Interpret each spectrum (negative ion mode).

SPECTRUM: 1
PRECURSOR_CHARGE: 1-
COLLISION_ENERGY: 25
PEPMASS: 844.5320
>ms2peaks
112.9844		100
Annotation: Unknown. RT = 515 s

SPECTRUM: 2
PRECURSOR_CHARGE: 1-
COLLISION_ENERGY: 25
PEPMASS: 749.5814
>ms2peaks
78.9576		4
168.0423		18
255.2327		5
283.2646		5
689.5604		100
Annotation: SM 34:0;O2, C39H81N2O6P, [M+HCOO]-; sphingomyelin by its class-specific fragments. RT = 515 s.
Fragment ions: 168.0423 C4H11NO4P-; 255.2327 C16H31O2-; 283.2646 C18H35O2-; 689.5604 C38H78N2O6P-

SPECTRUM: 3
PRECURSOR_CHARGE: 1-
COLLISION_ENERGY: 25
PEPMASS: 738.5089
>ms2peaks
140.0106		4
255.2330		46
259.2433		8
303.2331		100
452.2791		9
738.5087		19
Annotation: Head-group and chain ions give phosphatidylethanolamine: PE 16:0_20:4, C41H74NO8P, [M-H]-. Chain lengths come from the fragments; sn-positions and double-bond positions are open. RT = 517 s.
Fragment ions: 255.2330 C16H31O2-; 259.2433 C19H31-; 303.2331 C20H31O2-; 452.2791 C21H43NO7P-; 738.5087 C41H73NO8P- (precursor)

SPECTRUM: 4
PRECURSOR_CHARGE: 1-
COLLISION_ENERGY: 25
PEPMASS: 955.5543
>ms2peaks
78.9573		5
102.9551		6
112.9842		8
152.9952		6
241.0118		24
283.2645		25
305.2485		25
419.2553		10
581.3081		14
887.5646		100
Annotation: Lipid PI 38:3 (C47H85O13P, [M-H+HCOONa]-); chains and positions are not fixed. Another ion of the same compound would help confirm this. RT = 518 s.
Fragment ions: 283.2645 C18H35O2-; 305.2485 C20H33O2-; 419.2553 C19H41NaO6P-

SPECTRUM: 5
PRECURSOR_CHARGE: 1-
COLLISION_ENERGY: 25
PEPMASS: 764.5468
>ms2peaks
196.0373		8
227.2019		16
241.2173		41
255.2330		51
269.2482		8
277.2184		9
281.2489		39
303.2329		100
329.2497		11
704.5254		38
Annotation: Level 3: PC 15:0_16:0 | C39H78NO8P | [M+HCOO]-. RT = 518 s.
Fragment ions: 196.0373 C5H11NO5P-; 227.2019 C14H27O2-; 241.2173 C15H29O2-; 255.2330 C16H31O2-; 269.2482 C17H33O2-; 281.2489 C18H33O2-; 303.2329 C20H31O2-; 704.5254 C38H75NO8P-

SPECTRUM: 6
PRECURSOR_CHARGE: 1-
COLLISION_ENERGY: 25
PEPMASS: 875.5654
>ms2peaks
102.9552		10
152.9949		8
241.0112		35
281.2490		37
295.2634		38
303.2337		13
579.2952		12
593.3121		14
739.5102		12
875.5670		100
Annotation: PI 18:1_19:1, C46H85O13P, [M-H]-; phosphatidylinositol by its class-specific fragments. RT = 520 s.
Fragment ions: 152.9949 C3H6O5P-; 241.0112 C6H10O8P-; 281.2490 C18H33O2-; 295.2634 C19H35O2-; 303.2337 C20H31O2-; 579.2952 C27H48O11P-; 875.5670 C46H84O13P- (precursor)

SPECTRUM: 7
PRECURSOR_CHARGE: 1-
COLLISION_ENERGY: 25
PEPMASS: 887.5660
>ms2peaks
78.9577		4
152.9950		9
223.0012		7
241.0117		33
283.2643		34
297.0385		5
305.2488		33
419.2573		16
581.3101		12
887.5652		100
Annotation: Head-group and chain ions give phosphatidylinositol: PI 18:0_20:3, C47H85O13P, [M-H]-. Co-elutes with scan 4, which gives this ion as a fragment: possibly formed in the source. RT = 520 s.
Fragment ions: 152.9950 C3H6O5P-; 223.0012 C6H8O7P-; 241.0117 C6H10O8P-; 283.2643 C18H35O2-; 297.0385 C9H14O9P-; 305.2488 C20H33O2-; 419.2573 C21H40O6P-; 581.3101 C27H50O11P-; 887.5652 C47H84O13P- (precursor)

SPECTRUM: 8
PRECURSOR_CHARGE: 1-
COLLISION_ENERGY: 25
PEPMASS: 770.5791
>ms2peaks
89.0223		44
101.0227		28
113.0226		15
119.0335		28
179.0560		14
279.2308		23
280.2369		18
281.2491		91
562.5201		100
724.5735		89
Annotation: The ion is C43H80NO10-. Class: Sphingolipids. RT = 521 s.
Fragment ions: 179.0560 C6H11O6-; 281.2491 C18H33O2-; 562.5201 C36H68NO3-; 724.5735 C42H78NO8-

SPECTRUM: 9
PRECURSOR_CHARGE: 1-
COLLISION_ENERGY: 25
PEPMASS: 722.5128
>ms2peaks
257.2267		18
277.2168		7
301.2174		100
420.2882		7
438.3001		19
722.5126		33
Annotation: Ion C41H73NO7P-, likely [M-H]- of C41H74NO7P; structure open. Class: Glycerophospholipids. RT = 522 s.
Fragment ions: 257.2267 C19H29-; 277.2168 C18H29O2-; 301.2174 C20H29O2-; 420.2882 C21H43NO5P-; 438.3001 C21H45NO6P-; 722.5126 C41H73NO7P- (precursor)

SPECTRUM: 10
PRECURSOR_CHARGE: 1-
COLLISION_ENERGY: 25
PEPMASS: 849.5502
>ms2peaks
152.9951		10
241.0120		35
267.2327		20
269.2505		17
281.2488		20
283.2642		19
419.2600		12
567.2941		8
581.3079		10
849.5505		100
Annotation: Fragments are those of a phosphatidylinositol. Mass fits PI 17:1_18:0, C44H83O13P, as [M-H]-. Chain lengths come from the fragments; sn-positions and double-bond positions are open. RT = 523 s.
Fragment ions: 152.9951 C3H6O5P-; 241.0120 C6H10O8P-; 267.2327 C17H31O2-; 281.2488 C18H33O2-; 283.2642 C18H35O2-; 419.2600 C28H35O3-; 567.2941 C26H48O11P-; 581.3079 C27H50O11P-; 849.5505 C44H82O13P- (precursor)

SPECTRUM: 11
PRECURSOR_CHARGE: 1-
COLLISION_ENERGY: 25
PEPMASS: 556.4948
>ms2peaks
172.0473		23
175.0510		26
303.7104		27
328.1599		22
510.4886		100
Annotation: The ion is C33H66NO5-. Class: Sphingolipids. RT = 525 s.
Fragment ions: 510.4886 C32H64NO3-

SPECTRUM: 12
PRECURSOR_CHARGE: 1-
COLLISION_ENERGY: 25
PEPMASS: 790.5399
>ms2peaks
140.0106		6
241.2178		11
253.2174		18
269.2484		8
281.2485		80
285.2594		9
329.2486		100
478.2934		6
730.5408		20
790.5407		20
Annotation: Lipid: PE 18:1_22:5 (C45H78NO8P, [M-H]-). RT = 526 s.
Fragment ions: 241.2178 C15H29O2-; 253.2174 C16H29O2-; 269.2484 C17H33O2-; 281.2485 C18H33O2-; 285.2594 C21H33-; 329.2486 C22H33O2-; 478.2934 C23H45NO7P-; 790.5407 C45H77NO8P- (precursor)

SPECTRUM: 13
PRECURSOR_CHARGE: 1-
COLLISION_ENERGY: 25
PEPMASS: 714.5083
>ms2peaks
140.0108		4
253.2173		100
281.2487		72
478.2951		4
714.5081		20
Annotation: Lipid: PE 16:1_18:1 (C39H74NO8P, [M-H]-). RT = 527 s.
Fragment ions: 253.2173 C16H29O2-; 281.2487 C18H33O2-; 478.2951 C23H45NO7P-; 714.5081 C39H73NO8P- (precursor)

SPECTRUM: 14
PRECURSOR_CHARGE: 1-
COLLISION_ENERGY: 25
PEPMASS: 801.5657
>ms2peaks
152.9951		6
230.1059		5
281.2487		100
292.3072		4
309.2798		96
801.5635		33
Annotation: PG 18:1_20:1, C44H83O10P, [M-H]-; phosphatidylglycerol (or its isomer BMP) by its class-specific fragments. RT = 527 s.
Fragment ions: 152.9951 C3H6O5P-; 281.2487 C18H33O2-; 309.2798 C20H37O2-; 801.5635 C44H82O10P- (precursor)

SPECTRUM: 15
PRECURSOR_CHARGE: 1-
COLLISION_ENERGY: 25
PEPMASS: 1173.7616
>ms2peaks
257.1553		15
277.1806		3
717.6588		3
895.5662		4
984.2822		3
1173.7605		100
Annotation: No confident match or formula. RT = 529 s

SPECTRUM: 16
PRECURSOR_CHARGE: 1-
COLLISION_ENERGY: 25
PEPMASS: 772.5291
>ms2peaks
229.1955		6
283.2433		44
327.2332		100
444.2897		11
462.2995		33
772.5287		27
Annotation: Ion C45H75NO7P-, likely [M-H]- of C45H76NO7P; structure open. Class: Glycerophospholipids. RT = 535 s.
Fragment ions: 229.1955 C17H25-; 283.2433 C21H31-; 327.2332 C22H31O2-; 444.2897 C23H43NO5P-; 462.2995 C23H45NO6P-; 772.5287 C45H75NO7P- (precursor)

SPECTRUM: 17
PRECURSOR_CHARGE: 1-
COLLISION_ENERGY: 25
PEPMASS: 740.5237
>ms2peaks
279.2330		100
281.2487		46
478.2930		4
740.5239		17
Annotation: [M-H]- of PE 18:1_18:2, C41H76NO8P (rule-based lipid annotation). RT = 535 s.
Fragment ions: 279.2330 C18H31O2-; 281.2487 C18H33O2-; 478.2930 C23H45NO7P-; 740.5239 C41H75NO8P- (precursor)

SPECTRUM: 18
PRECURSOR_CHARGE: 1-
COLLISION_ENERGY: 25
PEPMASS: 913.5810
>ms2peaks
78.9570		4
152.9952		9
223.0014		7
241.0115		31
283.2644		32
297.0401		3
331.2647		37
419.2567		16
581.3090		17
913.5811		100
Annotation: Fragments are those of a phosphatidylinositol. Mass fits PI 18:0_22:4, C49H87O13P, as [M-H]-. RT = 537 s.
Fragment ions: 152.9952 C3H6O5P-; 223.0014 C6H8O7P-; 241.0115 C6H10O8P-; 283.2644 C18H35O2-; 297.0401 C16H9O6-; 331.2647 C22H35O2-; 419.2567 C21H40O6P-; 581.3090 C27H50O11P-; 913.5811 C49H86O13P- (precursor)

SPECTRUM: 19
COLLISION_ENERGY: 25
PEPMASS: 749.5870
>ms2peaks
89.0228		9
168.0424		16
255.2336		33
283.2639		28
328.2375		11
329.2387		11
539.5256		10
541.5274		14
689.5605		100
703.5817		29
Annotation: Unknown. RT = 538 s

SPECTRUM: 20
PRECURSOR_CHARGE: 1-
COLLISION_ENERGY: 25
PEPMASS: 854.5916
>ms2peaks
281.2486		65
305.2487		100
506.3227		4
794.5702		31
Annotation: [M+HCOO]- of PC 18:1_20:3, C46H84NO8P (rule-based lipid annotation). Double-bond positions are not determined. RT = 538 s.
Fragment ions: 281.2486 C18H33O2-; 305.2487 C20H33O2-; 794.5702 C45H81NO8P-

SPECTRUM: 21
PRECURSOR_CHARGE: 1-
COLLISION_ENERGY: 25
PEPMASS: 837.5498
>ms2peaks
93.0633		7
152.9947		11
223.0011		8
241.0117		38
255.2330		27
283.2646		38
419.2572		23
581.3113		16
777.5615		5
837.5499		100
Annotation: Level 3: PI 16:0_18:0 | C43H83O13P | [M-H]-. RT = 544 s.
Fragment ions: 223.0011 C6H8O7P-; 241.0117 C6H10O8P-; 255.2330 C16H31O2-; 283.2646 C18H35O2-; 419.2572 C21H40O6P-; 581.3113 C27H50O11P-; 837.5499 C43H82O13P- (precursor)

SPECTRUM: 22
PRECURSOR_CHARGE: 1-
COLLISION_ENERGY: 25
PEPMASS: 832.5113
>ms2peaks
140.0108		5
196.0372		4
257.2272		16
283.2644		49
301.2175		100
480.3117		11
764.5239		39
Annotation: Lipid PE 38:5 (C43H76NO8P, [M-H+HCOONa]-); chains and positions are not fixed. Another ion of the same compound would help confirm this. RT = 544 s.
Fragment ions: 257.2272 C19H29-; 283.2644 C18H35O2-; 301.2175 C20H29O2-; 480.3117 C30H42NO4-; 764.5239 C43H75NO8P-

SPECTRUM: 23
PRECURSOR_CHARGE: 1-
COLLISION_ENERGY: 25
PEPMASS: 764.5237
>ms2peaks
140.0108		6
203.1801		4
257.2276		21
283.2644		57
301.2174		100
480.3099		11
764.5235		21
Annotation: Fragments are those of a phosphatidylethanolamine. Mass fits PE 18:0_20:5, C43H76NO8P, as [M-H]-. Co-elutes with scan 22, which gives this ion as a fragment: possibly formed in the source. RT = 544 s.
Fragment ions: 140.0108 C2H7NO4P-; 203.1801 C15H23-; 257.2276 C19H29-; 283.2644 C18H35O2-; 301.2174 C20H29O2-; 480.3099 C23H47NO7P-; 764.5235 C43H75NO8P- (precursor)

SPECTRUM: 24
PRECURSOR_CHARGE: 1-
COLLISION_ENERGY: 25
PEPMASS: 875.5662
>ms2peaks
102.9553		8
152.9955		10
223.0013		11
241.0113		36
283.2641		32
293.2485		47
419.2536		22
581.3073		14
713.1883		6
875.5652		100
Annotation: phosphatidylinositol; PI 18:0_19:2; C46H85O13P; [M-H]-. RT = 545 s.
Fragment ions: 152.9955 C3H6O5P-; 223.0013 C6H8O7P-; 241.0113 C6H10O8P-; 283.2641 C18H35O2-; 293.2485 C19H33O2-; 875.5652 C46H84O13P- (precursor)

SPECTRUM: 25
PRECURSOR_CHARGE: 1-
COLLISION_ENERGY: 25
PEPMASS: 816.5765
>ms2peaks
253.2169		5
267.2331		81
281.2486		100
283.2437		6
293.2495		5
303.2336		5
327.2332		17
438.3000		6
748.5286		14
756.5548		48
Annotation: phosphatidylcholine; PC 17:1_18:1; C43H82NO8P; [M+HCOO]-. RT = 546 s.
Fragment ions: 253.2169 C16H29O2-; 267.2331 C17H31O2-; 281.2486 C18H33O2-; 283.2437 C21H31-; 293.2495 C19H33O2-; 303.2336 C20H31O2-; 327.2332 C22H31O2-; 748.5286 C43H75NO7P-; 756.5548 C42H79NO8P-

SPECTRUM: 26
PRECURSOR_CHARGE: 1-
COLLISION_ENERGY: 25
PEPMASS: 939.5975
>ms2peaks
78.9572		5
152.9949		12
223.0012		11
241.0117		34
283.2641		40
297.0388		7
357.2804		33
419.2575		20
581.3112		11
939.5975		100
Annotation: Level 3: PI 18:0_24:5 | C51H89O13P | [M-H]-. RT = 546 s.
Fragment ions: 152.9949 C3H6O5P-; 223.0012 C6H8O7P-; 241.0117 C6H10O8P-; 283.2641 C18H35O2-; 297.0388 C9H14O9P-; 357.2804 C24H37O2-; 419.2575 C21H40O6P-; 581.3112 C27H50O11P-; 939.5975 C51H88O13P- (precursor)

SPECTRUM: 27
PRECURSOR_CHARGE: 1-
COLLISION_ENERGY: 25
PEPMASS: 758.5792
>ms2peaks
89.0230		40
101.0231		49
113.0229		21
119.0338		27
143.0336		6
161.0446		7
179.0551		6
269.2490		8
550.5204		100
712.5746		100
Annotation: The ion is C42H80NO10-. Class: Sphingolipids. RT = 548 s.
Fragment ions: 161.0446 C6H9O5-; 179.0551 C6H11O6-; 269.2490 C17H33O2-; 550.5204 C35H68NO3-; 712.5746 C41H78NO8-

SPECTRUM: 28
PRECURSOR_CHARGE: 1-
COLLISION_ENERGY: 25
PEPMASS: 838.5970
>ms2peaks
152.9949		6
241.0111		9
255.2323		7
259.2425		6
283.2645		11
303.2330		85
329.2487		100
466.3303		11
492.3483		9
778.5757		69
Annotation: Ion C47H85NO9P-, likely [M+HCOO]- of C46H84NO7P; structure open. RT = 548 s.
Fragment ions: 152.9949 C3H6O5P-; 241.0111 C6H10O8P-; 255.2323 C16H31O2-; 259.2425 C19H31-; 283.2645 C18H35O2-; 303.2330 C20H31O2-; 329.2487 C22H33O2-; 466.3303 C23H49NO6P-; 778.5757 C45H81NO7P-

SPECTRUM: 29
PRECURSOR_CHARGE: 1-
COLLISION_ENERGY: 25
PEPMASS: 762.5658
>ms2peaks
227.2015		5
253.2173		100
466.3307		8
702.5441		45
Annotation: The ion is C41H81NO9P-. Class: Glycerophospholipids. RT = 549 s.
Fragment ions: 227.2015 C14H27O2-; 253.2173 C16H29O2-; 466.3307 C23H49NO6P-; 702.5441 C39H77NO7P-

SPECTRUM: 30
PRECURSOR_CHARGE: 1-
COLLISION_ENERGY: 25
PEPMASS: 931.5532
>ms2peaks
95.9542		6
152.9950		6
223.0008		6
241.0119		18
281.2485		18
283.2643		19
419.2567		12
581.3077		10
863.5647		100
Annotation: Lipid PI 36:1 (C45H85O13P, [M-H+HCOONa]-); chains and positions are not fixed. Another ion of the same compound would help confirm this. RT = 550 s.
Fragment ions: 281.2485 C18H33O2-; 283.2643 C18H35O2-; 581.3077 C25H51NaO11P-

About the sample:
Sample origin: Homo sapiens
MS platform: Thermo Q Exactive Orbitrap
Study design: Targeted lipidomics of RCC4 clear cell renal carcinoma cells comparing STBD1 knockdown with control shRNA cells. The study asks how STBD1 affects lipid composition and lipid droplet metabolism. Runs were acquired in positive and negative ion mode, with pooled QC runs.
Sample metadata: method: negative ion mode; strain: RCC4; material: renal cancer cells; genotype: STBD1 knockdown (shSTBD1); extract: methanol-chloroform lipid extraction; medium: DMEM with 10% fetal bovine serum
Data set: Targeted Lipidomic Profiling of STBD1 Knockdown in Clear Cell Renal Carcinoma Cells
